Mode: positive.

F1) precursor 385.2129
strong (>30%): 133.0641 [C9H9O+] 251.1281 [C14H19O4+]
weak (<5%): 105.0692 367.3302
ID: Composition C22H29N2O4+; not identified further. Estimated probability 0.94. Observed at 0.9 min.

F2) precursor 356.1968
strong (>30%): 227.0454 [C12H7N2O3+] 283.1084 [C16H15N2O3+ (C4H11N lost)] 339.1717 [C20H23N2O3+ (NH3 lost)]
medium (5-30%): 129.0709 189.1276 [C13H17O+] 321.2528 356.1963 [C20H26N3O3+ precursor]
weak (<5%): 88.1124 [C5H14N+] 128.0644 339.2515 339.2715 339.2901
ID: Best formula C20H25N3O3 as [M+H]+; not identified further. Observed at 1.1 min.

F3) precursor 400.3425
strong (>30%): 400.3414 [C23H46NO4+ precursor]
medium (5-30%): 85.0294 341.2678 [C20H37O4+ (C3H9N lost)]
weak (<5%): 60.0832 144.1004 239.2355 [C16H31O+] 257.2472 [C16H33O2+] 383.1408
ID: CAR 16:0, C23H45NO4, [M+H]+ (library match). Observed at 1.7 min.

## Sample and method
Species: Mus musculus
Sample metadata: strain: C57BL/6; time: 24 weeks of age; material: sciatic nerve; treatment: high-fat diet
Study: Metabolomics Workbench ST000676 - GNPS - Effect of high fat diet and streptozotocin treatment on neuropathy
